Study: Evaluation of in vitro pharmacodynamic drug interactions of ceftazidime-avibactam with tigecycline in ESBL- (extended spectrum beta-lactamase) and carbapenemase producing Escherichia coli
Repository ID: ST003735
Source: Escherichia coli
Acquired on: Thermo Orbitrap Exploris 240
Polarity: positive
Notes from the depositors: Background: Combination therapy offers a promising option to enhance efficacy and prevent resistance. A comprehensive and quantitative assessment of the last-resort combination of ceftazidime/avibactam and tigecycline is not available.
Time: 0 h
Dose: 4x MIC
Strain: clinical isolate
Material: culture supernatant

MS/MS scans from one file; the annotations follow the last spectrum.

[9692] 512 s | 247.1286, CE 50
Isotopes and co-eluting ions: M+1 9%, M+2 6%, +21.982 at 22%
[70.0287,211] (C3H4NO+)
[70.0650,134] (C4H8N+)
[74.0235,393] (C2H4NO2+)
[86.0963,1000] (C5H12N+)
[88.0396,37]
[132.1016,174] (C6H14NO2+)
[155.1177,53] (C8H15N2O+ (loss of C2H4O4))
[158.0598,25]
[201.1237,110] (C9H17N2O3+ (loss of CH2O2))
[9695] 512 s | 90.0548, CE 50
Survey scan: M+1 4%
[44.0494,1000] (C2H6N+ (loss of CH2O2))
[72.0809,42]
[90.0549,66] (C3H8NO2+ (precursor))
[9697] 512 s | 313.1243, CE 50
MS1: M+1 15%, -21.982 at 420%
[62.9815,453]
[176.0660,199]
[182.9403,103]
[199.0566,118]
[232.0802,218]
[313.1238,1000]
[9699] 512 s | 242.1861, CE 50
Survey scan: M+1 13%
[62.9815,92]
[67.0543,94] (C5H7+)
[68.0493,94] (C4H6N+)
[69.0699,174] (C5H9+)
[70.0650,299] (C4H8N+)
[72.0807,127] (C4H10N+)
[84.0443,183] (C4H6NO+)
[84.0806,912] (C5H10N+)
[85.0398,258] (C3H5N2O+)
[86.0600,205] (C4H8NO+)
[86.0963,586] (C5H12N+)
[112.0759,178] (C6H10NO+)
[113.0350,110] (C4H5N2O2+)
[113.1073,292] (C6H13N2+)
[129.1028,108] (C6H13N2O+)
[141.0659,204] (C6H9N2O2+)
[141.1021,473] (C7H13N2O+)
[152.1435,159] (C10H18N+ (loss of C2H6N2O2))
[197.1648,239] (C11H21N2O+ (loss of CH3NO))
[225.1241,371]
[225.1598,1000] (C12H21N2O2+ (loss of NH3))
[242.1868,172] (C12H24N3O2+ (precursor))
[9702] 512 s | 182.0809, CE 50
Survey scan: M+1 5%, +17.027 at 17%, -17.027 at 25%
[80.9699,119]
[91.0542,631] (C7H7+ (loss of C2H5NO3))
[95.0494,210] (C6H7O+ (loss of C3H5NO2))
[109.0763,180]
[119.0493,556] (C8H7O+ (loss of CH5NO2))
[123.0439,672] (C7H7O2+ (loss of C2H5NO))
[126.0371,113]
[136.0756,1000] (C8H10NO+ (loss of CH2O2))
[147.0442,173] (C9H7O2+ (loss of H2O + NH3))
[165.0547,159] (C9H9O3+ (loss of NH3))
[9704] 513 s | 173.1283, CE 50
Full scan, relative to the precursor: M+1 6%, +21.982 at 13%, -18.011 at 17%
[41.0385,61] (C3H5+)
[42.0338,94] (C2H4N+)
[44.0493,356] (C2H6N+)
[51.0412,49]
[56.0493,83] (C3H6N+)
[60.0443,707] (C2H6NO+)
[69.0698,366] (C5H9+)
[70.0286,109] (C3H4NO+)
[70.0652,147] (C4H8N+)
[82.0647,62] (C5H8N+ (loss of C3H9NO2))
[86.0963,1000] (C5H12N+ (loss of C3H5NO2))
[87.0553,470] (C3H7N2O+ (loss of C5H10O))
[95.0732,67]
[100.1121,130] (C6H14N+ (loss of C2H3NO2))
[108.0809,77] (C7H10N+ (loss of CH7NO2))
[110.0964,177] (C7H12N+ (loss of CH5NO2))
[119.0202,58]
[128.1069,680] (C7H14NO+ (loss of CH3NO))
[134.9084,48]
[173.1292,121] (C8H17N2O2+ (precursor))
[9712] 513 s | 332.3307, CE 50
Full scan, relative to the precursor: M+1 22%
[58.0650,411] (C3H8N+)
[65.9410,20]
[86.0965,64] (C5H12N+)
[91.0540,1000] (C7H7+)
[102.0553,27]
[240.2682,259] (C16H34N+ (loss of C7H8))
[332.3307,530] (C23H42N+ (precursor))
[9715] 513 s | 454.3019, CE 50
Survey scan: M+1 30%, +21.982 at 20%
[70.0650,1000] (C4H8N+)
[84.0805,158] (C5H10N+)
[86.0964,70] (C5H12N+)
[129.1016,57] (C6H13N2O+)
[130.0861,83] (C6H12NO2+)
[147.1126,85] (C6H15N2O2+)
[183.1495,113] (C10H19N2O+)
[226.1543,36]
[244.1650,288] (C11H22N3O3+)
[320.0805,32]
[9732] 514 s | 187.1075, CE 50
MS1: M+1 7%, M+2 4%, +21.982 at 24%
[44.0493,96] (C2H6N+)
[70.0650,1000] (C4H8N+)
[72.0807,28]
[116.0706,138] (C5H10NO2+ (loss of C3H5NO))
[187.1072,25] (C8H15N2O3+ (precursor))
[9736] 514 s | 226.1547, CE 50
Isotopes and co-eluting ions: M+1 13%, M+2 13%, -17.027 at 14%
[70.0650,564] (C4H8N+)
[84.0441,84] (C4H6NO+)
[84.0805,299] (C5H10N+)
[86.0967,60] (C5H12N+)
[112.0759,60] (C6H10NO+)
[125.0708,635] (C6H9N2O+)
[154.0736,140] (C7H10N2O2+•)
[181.1334,135] (C10H17N2O+ (loss of CH3NO))
[209.1283,1000] (C11H17N2O2+ (loss of NH3))
[209.1517,83]
[226.1557,204] (C11H20N3O2+ (precursor))
[9739] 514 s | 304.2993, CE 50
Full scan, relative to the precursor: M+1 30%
[58.0650,352] (C3H8N+)
[58.9435,29]
[80.1150,29]
[91.0541,1000] (C7H7+)
[176.0655,39]
[192.0204,30]
[208.2180,34]
[212.2375,220] (C14H30N+ (loss of C7H8))
[304.2989,352] (C21H38N+ (precursor))
[9743] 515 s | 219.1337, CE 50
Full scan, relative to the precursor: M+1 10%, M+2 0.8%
[55.0541,164]
[56.0495,37] (C3H6N+)
[60.0442,47] (C2H6NO+)
[69.0697,150] (C5H9+)
[72.0807,1000] (C4H10N+)
[74.0599,107] (C3H8NO+)
[86.0963,947] (C5H12N+)
[120.0656,42] (C4H10NO3+ (loss of C5H9NO))
[9744] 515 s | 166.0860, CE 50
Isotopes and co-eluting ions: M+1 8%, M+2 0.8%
[79.0541,24] (C6H7+ (loss of C3H5NO2))
[93.0699,26] (C7H9+ (loss of C2H3NO2))
[103.0541,145] (C8H7+ (loss of CH5NO2))
[107.0490,25] (C7H7O+ (loss of C2H5NO))
[120.0806,1000] (C8H10N+ (loss of CH2O2))
[131.0493,21] (C9H7O+ (loss of H2O + NH3))
[9746] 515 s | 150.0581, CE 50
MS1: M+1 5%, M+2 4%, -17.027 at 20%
[56.0494,1000] (C3H6N+ (loss of C2H6O2S))
[61.0106,650] (C2H5S+ (loss of C3H7NO2))
[74.0236,78] (C2H4NO2+ (loss of C3H8S))
[74.0600,60] (C3H8NO+ (loss of C2H4OS))
[84.0444,34] (C4H6NO+ (loss of CH6OS))
[87.0262,89] (C4H7S+ (loss of CH5NO2))
[102.0545,109] (C4H8NO2+ (loss of CH4S))
[104.0527,381] (C4H10NS+ (loss of CH2O2))
[133.0316,236] (C5H9O2S+ (loss of NH3))
[150.0585,30] (C5H12NO2S+ (precursor))
[9750] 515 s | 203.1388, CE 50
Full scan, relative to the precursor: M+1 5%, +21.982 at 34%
[58.0653,110] (C3H8N+)
[72.0807,115] (C4H10N+)
[84.0810,186] (C5H10N+)
[86.0964,1000] (C5H12N+)
[93.0354,101]
[112.1123,275] (C7H14N+ (loss of C2H5NO3))
[132.1016,161] (C6H14NO2+ (loss of C3H5NO))
[9751] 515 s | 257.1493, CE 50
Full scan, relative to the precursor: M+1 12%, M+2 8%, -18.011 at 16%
[70.0649,271] (C4H8N+)
[84.0809,140] (C5H10N+)
[98.0599,499] (C5H8NO+)
[98.0963,1000] (C6H12N+)
[103.8591,39]
[112.1120,44] (C7H14N+)
[126.0551,115] (C6H8NO2+)
[129.1031,39]
[181.1708,43]
[213.2225,47]
[246.8860,48]
[9753] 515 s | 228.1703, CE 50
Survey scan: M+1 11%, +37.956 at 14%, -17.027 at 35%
[55.0544,59] (C4H7+)
[70.0650,1000] (C4H8N+)
[71.0680,55]
[72.0806,337] (C4H10N+)
[82.0651,117] (C5H8N+)
[84.0806,458] (C5H10N+)
[85.0399,108] (C3H5N2O+)
[86.0959,119] (C5H12N+)
[99.0556,106] (C4H7N2O+)
[99.0916,300] (C5H11N2+)
[112.0756,197] (C6H10NO+)
[113.0343,60] (C4H5N2O2+)
[127.0862,335] (C6H11N2O+)
[129.1023,76] (C6H13N2O+ (loss of C5H9NO))
[138.1274,126] (C9H16N+ (loss of C2H6N2O2))
[183.1125,108] (C9H15N2O2+ (loss of C2H7N))
[183.1485,297] (C10H19N2O+ (loss of CH3NO))
[211.1077,98]
[211.1442,706] (C11H19N2O2+ (loss of NH3))
[215.2410,61]
[228.1712,179] (C11H22N3O2+ (precursor))
[9756] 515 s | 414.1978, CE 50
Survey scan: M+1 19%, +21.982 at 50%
[70.0650,1000] (C4H8N+)
[86.0599,330] (C4H8NO+)
[127.0868,152] (C6H11N2O+)
[141.1022,72] (C7H13N2O+)
[143.0814,136] (C6H11N2O2+)
[155.0821,56] (C7H11N2O2+)
[169.0979,101] (C8H13N2O2+)
[171.0765,140] (C7H11N2O3+)
[244.1294,177] (C10H18N3O4+)
[294.3109,39]
[301.1508,58] (C12H21N4O5+)
[398.7328,41]
[9757] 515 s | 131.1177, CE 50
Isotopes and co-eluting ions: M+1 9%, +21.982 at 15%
[41.0385,75] (C3H5+ (loss of C3H10N2O))
[46.0287,229] (CH4NO+ (loss of C5H11N))
[58.0288,101] (C2H4NO+ (loss of C4H11N))
[60.0556,63]
[69.0697,341] (C5H9+ (loss of CH6N2O))
[72.0807,289] (C4H10N+ (loss of C2H5NO))
[85.0476,70]
[85.0841,111]
[86.0963,1000] (C5H12N+ (loss of CH3NO))
[103.0539,167]
[114.0916,295] (C6H12NO+ (loss of NH3))
[114.1010,82]
[131.1181,191] (C6H15N2O+ (precursor))
[9759] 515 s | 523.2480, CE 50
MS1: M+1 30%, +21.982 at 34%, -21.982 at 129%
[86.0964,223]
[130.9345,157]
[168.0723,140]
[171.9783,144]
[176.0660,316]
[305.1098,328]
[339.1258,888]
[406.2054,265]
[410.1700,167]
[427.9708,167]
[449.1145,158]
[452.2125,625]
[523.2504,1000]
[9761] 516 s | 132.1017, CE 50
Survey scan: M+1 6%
[41.0385,27]
[44.0494,126] (C2H6N+ (loss of C4H8O2))
[57.0334,66] (C3H5O+ (loss of C3H9NO))
[69.0698,62] (C5H9+ (loss of CH5NO2))
[86.0963,1000] (C5H12N+ (loss of CH2O2))
[132.1019,35] (C6H14NO2+ (precursor))
[9765] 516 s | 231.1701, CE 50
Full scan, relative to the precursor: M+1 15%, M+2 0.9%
[55.0541,138] (C4H7+)
[69.0697,83]
[70.0652,33] (C4H8N+)
[72.0807,1000] (C4H10N+)
[86.0963,833] (C5H12N+)
[132.1014,22] (C6H14NO2+ (loss of C5H9NO))
[9768] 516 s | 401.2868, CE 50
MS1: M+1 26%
[60.0556,76]
[69.0698,113] (C5H9+)
[70.0650,664] (C4H8N+)
[85.0757,35]
[86.0963,1000] (C5H12N+)
[95.0603,35]
[98.0601,39]
[112.0870,140] (C5H10N3+)
[115.0863,97] (C5H11N2O+)
[116.0708,54] (C5H10NO2+)
[156.1127,58] (C7H14N3O+)
[158.0927,57] (C6H12N3O2+)
[175.1192,224] (C6H15N4O2+)
[185.1049,37]
[225.1698,36]
[228.1714,39]
[229.1549,61] (C11H21N2O3+)
[253.1658,204] (C12H21N4O2+)
[270.1923,41] (C12H24N5O2+)
[271.1763,154] (C12H23N4O3+)
[288.2030,671] (C12H26N5O3+)
[401.2871,271] (C18H37N6O4+ (precursor))
[9772] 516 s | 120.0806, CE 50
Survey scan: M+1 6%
[42.0337,17]
[56.0494,174] (C3H6N+ (loss of C5H4))
[57.0333,11]
[74.0599,168]
[77.0383,37] (C6H5+ (loss of C2H5N))
[91.0541,58] (C7H7+ (loss of CH3N))
[93.0696,99] (C7H9+ (loss of HCN))
[102.0547,35]
[103.0541,501] (C8H7+ (loss of NH3))
[105.0447,12]
[118.0648,16]
[120.0807,1000] (C8H10N+ (precursor))
[9778] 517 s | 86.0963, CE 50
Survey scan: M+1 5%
[41.0385,177] (C3H5+ (loss of C2H7N))
[42.0337,46] (C2H4N+ (loss of C3H8))
[43.0542,135] (C3H7+ (loss of C2H5N))
[44.0494,689] (C2H6N+ (loss of C3H6))
[56.0495,17]
[57.0572,50]
[58.0650,21]
[69.0333,26]
[69.0698,289] (C5H9+ (loss of NH3))
[86.0963,1000] (C5H12N+ (precursor))

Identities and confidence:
9692 (247.1286): Ion formula C10H19N2O5+; adduct and structure open. (p = 1.00)
9695 (90.0548): Likely formula C3H7NO2 ([M+H]+, ion C3H8NO2+). Class: Carboxylic acids and derivatives. (p = 0.99).
Possible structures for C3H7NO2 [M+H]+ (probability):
Alanine, CC(N)C(=O)O: 0.26
Sarcosine, CNCC(=O)O: 0.13
none of these: 0.61
9697 (313.1243): No confident match or formula.
9699 (242.1861): Likely formula C12H23N3O2 ([M+H]+, ion C12H24N3O2+).
Possible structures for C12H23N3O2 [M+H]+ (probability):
3-(4-aminobutyl)-6-(2-methylpropyl)piperazine-2,5-dione, CC(C)CC1NC(=O)C(CCCCN)NC1=O: 0.34
3-(4-aminobutyl)-6-[(2S)-butan-2-yl]piperazine-2,5-dione, CCC(C)C1NC(=O)C(CCCCN)NC1=O (in silico): 0.12
none of these: 0.54
9702 (182.0809): Putatively Tyrosine (C9H11NO3, [M+H]+): NC(Cc1ccc(O)cc1)C(=O)O. Compound class: Carboxylic acids and derivatives.
9704 (173.1283): Ion formula C8H17N2O2+; adduct and structure open. (p = 0.95)
9712 (332.3307): Ion formula C23H42N+; adduct and structure open.
9715 (454.3019): Likely formula C22H39N5O5 ([M+H]+, ion C22H40N5O5+). Class: Polypeptides.
Possible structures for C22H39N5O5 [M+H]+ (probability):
CCC(C)C(N)C(=O)N1CCCC1C(=O)N1CCCC1C(=O)NC(CCCCN)C(=O)O (in silico): 0.20
none of these: 0.80
9732 (187.1075): Likely formula C8H14N2O3 ([M+H]+, ion C8H15N2O3+).
Possible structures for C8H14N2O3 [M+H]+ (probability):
Alanyl-proline, CC(N)C(=O)N1CCCC1C(=O)O: 0.37
none of these: 0.63
9736 (226.1547): Likely formula C11H19N3O2 ([M+H]+, ion C11H20N3O2+). Class: Carboxylic acids and derivatives.
Possible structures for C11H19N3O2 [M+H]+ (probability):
NCCCCC1NC(=O)C2CCCN2C1=O: 0.30
none of these: 0.70
9739 (304.2993): Ion formula C21H38N+; adduct and structure open. Class: Benzene and substituted derivatives. (p = 1.00)
9743 (219.1337): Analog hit: gamma-Glutamyl-2-aminobutyric acid | CCC(NC(=O)CCC(N)C(=O)O)C(=O)O | [M+H]+ | delta -13.9793 | +H2 -O. Formula C9H18N2O4, [M+H]+. The scaffold is a hypothesis.
9744 (166.0860): Putatively Phenylalanine (C9H11NO2, [M+H]+): NC(Cc1ccccc1)C(=O)O
9746 (150.0581): Putatively Methionine (C5H11NO2S, [M+H]+): CSCCC(N)C(=O)O
9750 (203.1388): Likely formula C9H18N2O3 ([M+H]+, ion C9H19N2O3+). Class: Carboxylic acids and derivatives.
Possible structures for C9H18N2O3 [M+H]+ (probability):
Ala-Leu, CC(C)CC(NC(=O)C(C)N)C(=O)O: 0.14
Ala-Ile, CCC(C)C(NC(=O)C(C)N)C(=O)O: 0.14
none of these: 0.72
9751 (257.1493): Likely formula C12H20N2O4 ([M+H]+, ion C12H21N2O4+). Class: Carboxylic acids and derivatives. (p = 0.76).
Possible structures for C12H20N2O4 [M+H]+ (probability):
CCC(C)C(NC(=O)CN1CCCC1=O)C(=O)O: 0.10
CC(C)CC(NC(=O)C1CCCN1C=O)C(=O)O (in silico): 0.06
CCC(C)C(NC(=O)C1CCCN1C=O)C(=O)O (in silico): 0.05
CC(C)CC(NC(=O)CN1CCCC1=O)C(=O)O: 0.03
none of these: 0.76
9753 (228.1703): Ion formula C11H22N3O2+; adduct and structure open.
Possible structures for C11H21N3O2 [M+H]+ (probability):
CC(C)CC1NC(=O)C(CCCN)NC1=O (in silico): 0.07
3-(4-aminobutyl)-6-propan-2-ylpiperazine-2,5-dione, CC(C)C1NC(=O)C(CCCCN)NC1=O (in silico): 0.04
none of these: 0.89
9756 (414.1978): Likely formula C17H27N5O7 ([M+H]+, ion C17H28N5O7+). Class: Polypeptides. (p = 0.99).
Possible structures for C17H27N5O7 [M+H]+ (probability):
CC(NC(=O)C1CCCN1C(=O)CNC(=O)C1CC(O)CN1)C(=O)NCC(=O)O (in silico): 0.17
none of these: 0.83
9757 (131.1177): Likely formula C6H14N2O ([M+H]+, ion C6H15N2O+). Class: Carboxylic acids and derivatives. (p = 0.97).
Possible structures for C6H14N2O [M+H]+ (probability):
N-(5-aminopentyl)formamide, NCCCCCNC=O: 0.45
none of these: 0.55
9759 (523.2480): Not annotated.
9761 (132.1017): Ion formula C6H14NO2+; adduct and structure open. Possibly formed in the source. (p = 1.00)
9765 (231.1701): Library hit: ValylIsoleucine; C11H22N2O3; [M+H]+; CCC(C)C(NC(=O)C(N)C(C)C)C(=O)O. Stereochemistry is not determined.
9768 (401.2868): isoleucylleucylarginine, CCC(C)C(N)C(=O)NC(CC(C)C)C(=O)NC(CCCN=C(N)N)C(=O)O or a close isomer (C18H36N6O4, [M+H]+). Class: Polypeptides. (p = 0.94)
9772 (120.0806): Ion formula C8H10N+; adduct and structure open. Possibly formed in the source.
9778 (86.0963): Ion formula C5H12N+; adduct and structure open. Possibly formed in the source.
